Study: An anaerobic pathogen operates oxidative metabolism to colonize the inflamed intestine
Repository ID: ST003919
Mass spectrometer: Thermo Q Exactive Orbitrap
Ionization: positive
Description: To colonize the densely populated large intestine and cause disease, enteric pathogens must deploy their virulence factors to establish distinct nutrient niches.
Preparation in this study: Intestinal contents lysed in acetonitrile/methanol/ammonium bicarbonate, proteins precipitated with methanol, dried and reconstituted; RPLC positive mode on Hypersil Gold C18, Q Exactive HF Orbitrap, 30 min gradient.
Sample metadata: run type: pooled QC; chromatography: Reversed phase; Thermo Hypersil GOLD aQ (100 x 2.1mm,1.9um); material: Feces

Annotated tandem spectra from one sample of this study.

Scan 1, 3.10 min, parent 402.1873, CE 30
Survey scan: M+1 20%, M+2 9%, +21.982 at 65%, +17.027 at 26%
307.1291,100.0 (C15H19N2O5+ (C2H9NO3 lost))
265.1187,31.0 (C13H17N2O4+)
349.1385,28.2 (C17H21N2O6+ (2 H2O + NH3 lost))
219.1129,26.0 (C12H15N2O2+)
72.0807,25.8 (C4H10N+)
202.0864,22.4 (C12H12NO2+)
244.0982,19.7
261.1236,18.9 (C14H17N2O3+)
232.1285,18.5 (C9H18N3O4+)
70.0651,15.1 (C4H8N+)
What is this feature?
Ion formula probably C17H28N3O8+. Estimated probability 0.78.

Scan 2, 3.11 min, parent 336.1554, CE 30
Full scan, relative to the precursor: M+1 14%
156.0769,100.0 (C6H10N3O2+)
181.0860,86.4 (C10H13O3+)
110.0712,26.8 (C5H8N3+)
84.0812,4.3 (C5H10N+)
336.1554,3.6 (C16H22N3O5+ (precursor))
290.1143,3.3
70.0653,3.3
208.8410,3.2
72.0808,2.4
116.0703,2.0
Identity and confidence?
The ion is C16H22N3O5+. Likely class: Carboxylic acids and derivatives. Estimated probability 0.99.

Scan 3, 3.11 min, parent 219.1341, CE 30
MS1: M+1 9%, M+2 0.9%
173.1287,100.0 (C8H17N2O2+ (CH2O2 lost))
60.0446,98.2 (C2H6NO+)
132.1020,93.9 (C6H14NO2+ (C3H5NO2 lost))
86.0969,69.8 (C5H12N+)
219.1342,53.8 (C9H19N2O4+ (precursor))
201.1235,15.4 (C9H17N2O3+ (H2O lost))
128.1070,6.6 (C7H14NO+ (C2H5NO3 lost))
87.0557,5.3 (C3H7N2O+)
105.0655,2.5 (C3H9N2O2+)
Best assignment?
Neutral formula C9H18N2O4 ([M+H]+); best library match Serylleucine, SMILES CC(C)CC(NC(=O)C(N)CO)C(=O)O. No standard was run, so an isomer is possible. Class: Carboxylic acids and derivatives.

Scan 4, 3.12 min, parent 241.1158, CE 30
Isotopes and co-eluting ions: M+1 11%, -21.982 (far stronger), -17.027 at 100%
241.1166,100.0 (C9H18N2NaO4+ (precursor))
128.0319,21.2 (C3H7NNaO3+)
205.0973,7.6
223.1086,5.2
84.0810,3.6 (C5H10N+)
70.0651,2.4 (C4H8N+)
84.0447,1.7 (C4H6NO+)
69.0699,1.5 (C5H9+)
195.0224,1.2
116.0715,1.1 (C5H10NO2+)
Identity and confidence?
Ion C9H18N2NaO4+, likely [M+Na]+ of C9H18N2O4; structure open. Likely class: Carboxylic acids and derivatives. Estimated probability 0.97.

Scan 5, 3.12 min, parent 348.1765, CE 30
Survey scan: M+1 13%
231.0977,100.0 (C9H15N2O5+)
203.1027,59.2 (C8H15N2O4+)
86.0969,45.4 (C5H12N+)
229.1188,31.4 (C10H17N2O4+)
74.0601,24.9 (C3H8NO+)
140.0706,22.7 (C7H10NO2+)
118.0862,20.0 (C5H12NO2+)
72.0808,15.5 (C4H10N+)
330.1667,13.3 (C14H24N3O6+ (H2O lost))
183.1132,12.8 (C9H15N2O2+)
What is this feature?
Ion C14H26N3O7+, likely [M+H]+ of C14H25N3O7; structure open. Estimated probability 0.95.

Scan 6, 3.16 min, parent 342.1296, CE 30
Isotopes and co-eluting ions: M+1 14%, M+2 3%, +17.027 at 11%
116.0706,100.0 (C5H10NO2+)
70.0652,22.3 (C4H8N+)
181.0609,9.6 (C8H9N2O3+)
227.0666,4.2 (C9H11N2O5+)
84.0450,4.0 (C4H6NO+)
88.0396,3.8
199.0714,3.0
84.0814,2.5
196.0601,2.4
139.0507,2.3
Best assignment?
Ion C14H20N3O7+, likely [M+H]+ of C14H19N3O7; structure open. Estimated probability 0.91.
Possible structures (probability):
O=C(O)CC(NC(=O)C1CCC(=O)N1)C(=O)N1CCCC1C(=O)O as [M+H]+ (in silico) (0.21)
Glu-Asp-Pro, NC(CCC(=O)O)C(=O)NC(CC(=O)O)C(=O)N1CCCC1C(=O)O as [M+H-H2O]+ (0.03)
other (0.76)

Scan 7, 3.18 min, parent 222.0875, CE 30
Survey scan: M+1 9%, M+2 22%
204.0769,100.0 (C10H10N3O2+ (H2O lost))
222.0880,64.3 (C10H12N3O3+ (precursor))
176.0814,42.1 (C9H10N3O+ (CH2O2 lost))
160.0874,9.4 (C9H10N3+ (CH2O3 lost))
70.0650,4.5 (C4H8N+)
84.0813,3.6
86.0970,2.9
159.0637,2.7
194.0924,2.6
158.0713,2.5
What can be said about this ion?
The ion is C10H12N3O3+. Estimated probability 0.99.

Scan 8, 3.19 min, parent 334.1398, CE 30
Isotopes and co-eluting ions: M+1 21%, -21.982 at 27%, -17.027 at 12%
198.0875,100.0 (C8H12N3O3+)
201.1236,41.2
137.0599,31.8 (C8H9O2+)
86.0969,29.6 (C5H12N+)
110.0713,23.8 (C5H8N3+)
229.1184,22.1 (C10H17N2O4+)
152.0821,20.1 (C7H10N3O+)
156.0768,14.8 (C6H10N3O2+)
334.1358,6.8
173.1281,5.5
Identity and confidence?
Ion C16H20N3O5+, likely [M+H]+ of C16H19N3O5; structure open. Likely class: Carboxylic acids and derivatives. Estimated probability 0.93.
